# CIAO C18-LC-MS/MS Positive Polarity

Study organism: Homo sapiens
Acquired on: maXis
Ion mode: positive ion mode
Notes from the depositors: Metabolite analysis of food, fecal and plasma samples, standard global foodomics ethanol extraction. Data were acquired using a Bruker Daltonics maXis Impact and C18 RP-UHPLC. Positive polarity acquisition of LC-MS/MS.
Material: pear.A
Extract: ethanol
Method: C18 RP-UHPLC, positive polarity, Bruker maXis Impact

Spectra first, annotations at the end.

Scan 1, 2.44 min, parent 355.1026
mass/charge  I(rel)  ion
117.034  4.95  C8H5O+
135.044  14.34  C8H7O2+
145.029  15.06  C9H5O2+
163.039  100.00  C9H7O3+
164.042  8.01
Scan 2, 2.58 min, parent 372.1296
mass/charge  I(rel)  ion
117.032  5.75
135.044  6.32  C8H7O2+
145.027  12.77
163.039  100.00  C9H7O3+
164.042  10.16
255.018  4.18
Scan 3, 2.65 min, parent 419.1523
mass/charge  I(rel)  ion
317.085  100.00  C11H18NaO9+
318.088  10.59
419.152  55.57  C16H28NaO11+ precursor
Scan 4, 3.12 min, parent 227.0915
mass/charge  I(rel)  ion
97.065  4.67  C6H9O+
108.020  4.01
110.035  5.54
125.023  6.75  C6H5O3+
125.061  4.72  C7H9O2+
138.031  8.51
140.047  32.59  C7H8O3+•
153.055  16.94  C8H9O3+ loss of C3H6O2
181.049  100.00  C9H9O4+ loss of C2H6O
182.053  9.91
Scan 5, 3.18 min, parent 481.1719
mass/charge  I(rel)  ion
137.060  5.21
149.059  26.78  C9H9O2+
151.039  42.70  C8H7O3+
177.055  100.00  C10H9O3+
178.059  12.96
181.066  4.80  C13H9O+
213.088  4.09
241.085  9.50  C15H13O3+
273.112  21.70  C16H17O4+
274.116  4.30
299.087  4.86
301.107  13.40  C17H17O5+
302.112  4.40
Scan 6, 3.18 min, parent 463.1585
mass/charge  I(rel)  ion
85.029  6.80  C4H5O2+
145.052  5.96
163.037  5.84  C7H8NaO3+
205.047  100.00  C9H10NaO4+
206.052  7.99
260.114  12.23
266.073  17.24
267.123  5.43  C14H19O5+
286.132  5.96
303.122  25.10  C17H19O5+
463.156  59.86  C21H28NaO10+ precursor
Scan 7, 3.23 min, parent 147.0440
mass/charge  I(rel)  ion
65.039  12.62  C5H5+ loss of C4H2O2
91.054  100.00  C7H7+ loss of C2O2
92.058  14.04
103.055  4.83  C8H7+ loss of CO2
119.049  28.34  C8H7O+ loss of CO
147.043  5.45  C9H7O2+ precursor
Scan 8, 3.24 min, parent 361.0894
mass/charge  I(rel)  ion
119.049  11.55  C8H7O+
137.059  3.59
137.096  4.10
147.044  37.26  C9H7O2+
148.046  12.83
151.110  3.21
152.986  5.39
169.026  12.06  C9H6NaO2+
170.031  3.21
179.029  3.98
179.106  6.37
197.043  13.43  C7H10NaO5+
197.118  6.63
198.045  5.13
215.053  42.38  C7H12NaO6+
216.055  7.18
239.024  4.71
243.018  3.42
275.084  4.36
343.079  6.80  C16H16NaO7+ loss of H2O
344.083  4.19
361.089  100.00  C16H18NaO8+ precursor
Scan 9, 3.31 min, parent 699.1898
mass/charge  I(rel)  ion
147.044  3.46  C9H7O2+
179.032  2.22  C7H8NaO4+
215.053  2.68  C7H12NaO6+
307.121  2.94
313.166  2.94  C16H25O6+
323.053  2.48  C16H12NaO6+
324.057  2.16
331.076  2.01
337.149  1.92
343.076  4.25
351.085  2.76
361.089  34.62  C16H18NaO8+
362.092  7.43
479.132  1.99
480.139  2.27
507.121  8.62
508.142  3.19
525.136  13.93  C25H26NaO11+
526.141  3.89
635.165  2.79
636.169  2.85
637.186  3.13
653.183  12.46  C31H34NaO14+ loss of CH2O2
654.188  6.69
663.169  4.77
681.183  17.32
682.177  9.69
699.189  100.00  C32H36NaO16+ precursor
Scan 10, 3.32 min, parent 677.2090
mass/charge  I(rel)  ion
111.045  63.62  C6H7O2+
113.047  7.12
121.027  12.66
129.055  36.52  C6H9O3+
139.038  83.69  C7H7O3+
157.049  100.00  C7H9O4+
158.054  6.83
175.060  95.26  C7H11O5+
213.090  20.35
237.092  5.68  C16H13O2+
267.121  5.97
273.063  15.03
274.066  5.97
293.079  7.84
307.140  7.55  C13H23O8+
309.071  5.54
329.037  6.47
363.138  7.40  C26H19O2+
437.122  6.04  C24H21O8+
447.110  12.08
467.128  8.41
Scan 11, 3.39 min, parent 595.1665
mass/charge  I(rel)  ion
163.038  22.68
249.114  17.74
295.061  33.96  C17H11O5+
307.058  28.44
313.076  15.19
325.070  100.00  C18H13O6+
326.077  25.37
329.156  14.29
337.070  45.70  C19H13O6+
349.069  31.96
350.075  13.20
355.081  50.39  C19H15O7+
361.068  18.29
379.081  96.83
380.085  17.66
391.084  54.10
403.081  27.29
409.091  53.17
410.095  13.67
421.093  42.14
427.104  37.79  C22H19O9+
439.101  55.27
457.110  82.13
458.114  19.18
481.113  35.60  C25H21O10+
505.118  14.09
523.122  23.65  C27H23O11+ loss of H8O4
541.134  15.05  C27H25O12+ loss of 3 H2O
Scan 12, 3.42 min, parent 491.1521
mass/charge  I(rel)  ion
163.073  4.29  C8H12NaO2+
167.103  4.34
175.149  5.11  C13H19+
205.047  100.00  C9H10NaO4+
206.049  7.28
223.058  4.18  C9H12NaO5+
266.077  22.62
267.084  10.38
331.171  6.87
491.150  7.39  C22H28NaO11+ precursor
Scan 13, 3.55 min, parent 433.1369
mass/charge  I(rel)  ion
125.060  10.74  C7H9O2+
153.054  57.62  C8H9O3+
154.061  21.23
170.057  4.50
181.049  4.91  C9H9O4+
185.081  100.00  C9H13O4+
186.084  9.09
Scan 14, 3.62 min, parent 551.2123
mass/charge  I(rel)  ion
105.069  9.26  C8H9+
131.049  5.26  C9H7O+
133.065  23.47  C9H9O+
161.060  100.00  C10H9O2+
162.063  9.69
163.076  6.34  C10H11O2+
191.070  35.79  C11H11O3+
193.086  19.36  C11H13O3+
387.235  13.15
493.226  4.01
Scan 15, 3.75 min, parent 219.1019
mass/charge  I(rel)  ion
91.054  10.58  C7H7+
103.055  12.23  C8H7+
115.055  23.63  C9H7+
116.062  10.96  C9H8+•
128.062  36.50  C10H8+•
129.070  63.13  C10H9+ loss of C3H6O3
130.077  15.88  C10H10+•
131.049  18.75  C9H7O+ loss of C4H8O2
131.085  27.12  C10H11+ loss of C3H4O3
137.060  9.17
141.070  43.12  C11H9+ loss of C2H6O3
144.057  11.71  C10H8O+•
145.065  26.49  C10H9O+ loss of C3H6O2
146.071  13.39
157.065  26.12  C11H9O+ loss of C2H6O2
158.072  41.33
159.044  18.63  C10H7O2+ loss of C3H8O
159.078  19.86
160.053  7.58
169.067  12.59
170.072  10.13  C12H10O+•
173.062  16.44
174.067  100.00  C11H10O2+•
175.072  16.93
186.068  22.47  C12H10O2+•
188.081  7.55
189.091  28.66  C12H13O2+ loss of CH2O
201.091  23.07  C13H13O2+ loss of H2O
Scan 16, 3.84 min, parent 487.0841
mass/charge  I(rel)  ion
69.070  6.42  C5H9+
83.086  9.17  C6H11+
85.029  13.20  C4H5O2+
109.029  2.85  C6H5O2+
123.046  2.68
125.131  6.22
127.038  5.22
137.058  3.78
141.127  3.37
143.143  18.99
145.049  6.39  C6H9O4+
153.054  13.57  C8H9O3+
163.057  3.95
181.050  2.89  C9H9O4+
185.042  18.01  C6H10NaO5+
291.085  3.47  C13H16NaO6+
303.053  10.13
324.024  31.30  C15H9NaO7+•
325.031  51.17  C15H10NaO7+
326.035  6.29
341.009  3.12
359.004  3.92
377.016  9.11  C16H9O11+
395.024  8.07
396.033  3.33
487.084  100.00  C21H20NaO12+ precursor
Scan 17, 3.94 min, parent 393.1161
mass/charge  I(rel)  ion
105.069  4.87
121.064  5.12  C8H9O+
135.115  9.61
140.048  5.51
141.020  6.85
149.023  5.70  C8H5O3+
155.072  5.51
162.067  6.79
179.069  6.67  C10H11O3+
189.090  8.97  C10H14NaO2+
219.070  8.52
219.105  5.83
225.087  7.31
237.109  6.34
271.045  6.02  C11H11O8+
307.114  24.34  C14H20NaO6+ loss of C3H2O3
349.126  89.45  C16H22NaO7+ loss of CO2
350.125  8.33
393.116  100.00  C17H22NaO9+ precursor
Scan 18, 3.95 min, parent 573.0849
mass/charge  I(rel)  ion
137.060  2.30
155.069  2.37
163.075  2.90
167.034  3.15  C8H7O4+
189.089  2.24
209.078  3.69
219.102  3.47
227.052  6.79  C8H12NaO6+
228.057  2.19
271.042  22.97  C9H12NaO8+
273.046  2.24
303.051  19.92  C15H11O7+
324.025  26.37
325.033  54.10
326.033  8.76
329.157  3.76
345.151  2.86
359.007  2.32
377.019  4.63
395.028  3.96
487.084  11.15  C21H20NaO12+ loss of C3H2O3
488.094  4.46
529.094  24.49  C23H22NaO13+ loss of CO2
530.099  9.37
555.077  2.51  C24H20NaO14+ loss of H2O
573.085  100.00  C24H22NaO15+ precursor
Scan 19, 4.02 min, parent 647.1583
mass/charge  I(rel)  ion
85.029  1.87  C4H5O2+
185.042  1.30  C6H10NaO5+
317.066  7.14  C16H13O7+
331.099  31.54  C12H20NaO9+
332.102  5.65
338.039  3.67  C16H11NaO7+•
339.046  5.69  C16H12NaO7+
340.052  1.36
391.037  2.28  C10H15O16+
409.045  1.30
501.099  3.38  C22H22NaO12+
647.158  100.00  C28H32NaO16+ precursor
Scan 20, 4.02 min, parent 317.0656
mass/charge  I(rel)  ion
93.035  3.46
98.975  8.31
101.057  4.32
111.043  5.88
113.058  3.68
119.089  4.80
121.029  4.54  C7H5O2+
123.079  8.35
139.036  3.50
139.075  3.46
153.018  23.44  C7H5O4+
163.039  4.02  C9H7O3+
165.019  7.48  C8H5O4+
203.036  6.05
223.073  3.72
229.051  8.73
237.006  4.11
245.045  7.22  C13H9O5+ loss of C3H4O2
257.042  10.51
260.034  4.15
273.035  8.83
274.047  16.91  C14H10O6+•
275.048  3.76
285.041  16.96
302.042  75.73  C15H10O7+•
303.043  4.11
304.048  7.27
317.066  100.00  C16H13O7+ precursor
Scan 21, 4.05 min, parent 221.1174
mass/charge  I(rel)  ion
117.070  10.79  C9H9+
128.062  5.73
133.064  4.05  C9H9O+ loss of C4H8O2
145.065  4.08  C10H9O+ loss of C3H8O2
162.067  15.25  C10H10O2+•
175.075  8.17  C11H11O2+ loss of C2H6O
177.091  100.00  C11H13O2+ loss of C2H4O
178.095  9.52
Scan 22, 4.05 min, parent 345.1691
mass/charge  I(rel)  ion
103.055  4.94
131.049  14.83  C9H7O+
137.060  51.76
138.063  4.62
151.075  22.72  C9H11O2+
162.067  4.13
163.076  26.49  C10H11O2+
175.075  8.55  C11H11O2+
177.091  100.00  C11H13O2+
178.094  13.23
195.102  15.06  C11H15O3+

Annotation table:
1 (355.1026): [M+H]+, C16H18O9, O=C(C=Cc1ccc(O)c(O)c1)OC1CC(O)(C(=O)O)CC(O)C1O, Chlorogenic Acid [level 2] Alternative with the same formula: Cryptochlorogenic acid (O=C(C=Cc1ccc(O)c(O)c1)OC1C(O)CC(O)(C(=O)O)CC1O).
2 (372.1296): C16H22NO9+; most likely C16H18O9 as [M+NH4]+. No structure assigned. (p = 1.00).
Possible structures for C16H18O9 [M+NH4]+ (probability): Chlorogenic Acid, O=C(C=Cc1ccc(O)c(O)c1)OC1CC(O)(C(=O)O)CC(O)C1O, p=0.10 | something else, p=0.90
3 (419.1523): C16H28NaO11+; most likely C16H28O11 as [M+Na]+. No structure assigned. (p = 0.99).
Possible structures for C16H28O11 [M+Na]+ (probability): CCC(C)C(=O)OC1OC(COC2OCC(O)C(O)C2O)C(O)C(O)C1O, p=0.14 | 1-(3-Methylbutanoyl)-6-apiosylglucose, CC(C)CC(=O)OC1OC(COC2OCC(O)(CO)C2O)C(O)C(O)C1O, p=0.06 | something else, p=0.80
4 (227.0915): C11H15O5+; most likely C11H14O5 as [M+H]+. No structure assigned. (p = 0.96).
Possible structures for C11H14O5 [M+H]+ (probability): COc1cc(C(=O)CCO)cc(OC)c1O, p=0.49 | 3-hydroxy-1-(3-hydroxy-4,5-dimethoxyphenyl)propan-1-one, COc1cc(C(=O)CCO)cc(O)c1OC, p=0.04 | something else, p=0.47
5 (481.1719): C23H29O11+; most likely C23H28O11 as [M+H]+. No structure assigned. (p = 0.98)
6 (463.1585): C21H28NaO10+; most likely C21H28O10 as [M+Na]+. No structure assigned. (p = 0.90).
Possible structures for C21H28O10 [M+Na]+ (probability): COc1cc(C(O)C(CO)Oc2c(OC)cc(C(O)C(O)CO)cc2OC)ccc1O, p=0.20 | something else, p=0.80
7 (147.0440): Composition C9H7O2+; not identified further. May be an in-source fragment. (p = 1.00)
8 (361.0894): Formula C16H18O8, ion [M+Na]+. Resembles 1,3,4-trihydroxy-5-[(E)-3-(4-hydroxyphenyl)prop-2-enoyl]oxycyclohexane-1-carboxylic acid (O=C(C=Cc1ccc(O)cc1)OC1CC(O)(C(=O)O)CC(O)C1O) but not peak for peak; possibly an isomer.
9 (699.1898): Composition C32H36NaO16+; not identified further.
10 (677.2090): C32H37O16+; most likely C32H36O16 as [M+H]+. No structure assigned. This ion alone may not settle the call. (p = 0.91)
11 (595.1665): Neutral formula C27H30O15 ([M+H]+); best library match Vicenin 2, SMILES O=c1cc(-c2ccc(O)cc2)oc2c(C3OC(CO)C(O)C(O)C3O)c(O)c(C3OC(CO)C(O)C(O)C3O)c(O)c12. The spectrum does not separate it from 5,7-dihydroxy-3-(4-hydroxyphenyl)-6,8-bis[3,4,5-trihydroxy-6-(hydroxymethyl)oxan-2-yl]chromen-4-one (O=c1c(-c2ccc(O)cc2)coc2c(C3OC(CO)C(O)C(O)C3O)c(O)c(C3OC(CO)C(O)C(O)C3O)c(O)c12).
12 (491.1521): C22H28NaO11+; most likely C22H28O11 as [M+Na]+. No structure assigned.
Possible structures for C22H28O11 [M+Na]+ (probability): COc1cc(C(=O)C(CO)Oc2c(OC)cc(C(O)C(O)CO)cc2OC)cc(OC)c1O (in silico), p=0.19 | something else, p=0.81
13 (433.1369): C18H25O12+; most likely C18H24O12 as [M+H]+. No structure assigned. (p = 0.96).
Possible structures for C18H24O12 [M+H]+ (probability): COc1cc(OC2OC(COC(=O)CC(=O)O)C(O)C(O)C2O)cc(OC)c1OC (in silico), p=0.23 | something else, p=0.77
14 (551.2123): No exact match. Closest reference: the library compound, COc1ccc(C(OC2OC(CO)C(O)C(O)C2O)C(CO)Oc2ccc(C=CCO)cc2OC)cc1O ([M+H-H2O]+ 521.2017), shifted by +30.0106 (+CH2O). Ion formula C27H35O12+. Treat the relationship as a lead only.
15 (219.1019): Composition C13H15O3+; not identified further.
16 (487.0841): Hyperoside, O=c1c(OC2OC(CO)C(O)C(O)C2O)c(-c2ccc(O)c(O)c2)oc2cc(O)cc(O)c12 or a close isomer (C21H20O12, [M+Na]+).
Possible structures for C21H20O12 [M+Na]+ (probability): Hyperoside, O=c1c(OC2OC(CO)C(O)C(O)C2O)c(-c2ccc(O)c(O)c2)oc2cc(O)cc(O)c12, p=0.30 | Isoquercitroside, O=c1c(OC2OC(C(O)CO)C(O)C2O)c(-c2ccc(O)c(O)c2)oc2cc(O)cc(O)c12, p=0.08 | something else, p=0.62
17 (393.1161): C17H22NaO9+; most likely C17H22O9 as [M+Na]+. No structure assigned.
Possible structures for C17H22O9 [M+Na]+ (probability): O=C(O)CC(=O)OCC1OC(OCCc2ccccc2)C(O)C(O)C1O (in silico), p=0.16 | something else, p=0.84
18 (573.0849): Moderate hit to Quercetin 3-O-malonylglucoside, OC1C(COC(=O)CC(=O)O)OC(Oc2c(-c3ccc(O)c(O)c3)oc3cc(O)cc(O)c3c2=O)C(O)C1O; C24H22O15 as [M+Na]+. The formula is firmer than the structure.
19 (647.1583): Composition C28H32NaO16+; not identified further. (p = 0.99)
20 (317.0656): Composition C16H13O7+; not identified further. May be an in-source fragment.
21 (221.1174): Composition C13H17O3+; not identified further.
Possible structures (probability): COc1cc(CCC=O)cc2c1OC(C)C2 as [M+H]+, p=0.17 | 2-methoxy-6-(oxiran-2-ylmethyl)-4-prop-2-enylphenol, C=CCc1cc(CC2CO2)c(O)c(OC)c1 as [M+H]+, p=0.06 | 3-(2-hydroxy-3-methoxy-5-prop-2-enylphenyl)propane-1,2-diol, C=CCc1cc(CC(O)CO)c(O)c(OC)c1 as [M+H-H2O]+, p=0.05 | something else, p=0.72
22 (345.1691): C20H25O5+; most likely C20H24O5 as [M+H]+. No structure assigned. (p = 0.92)
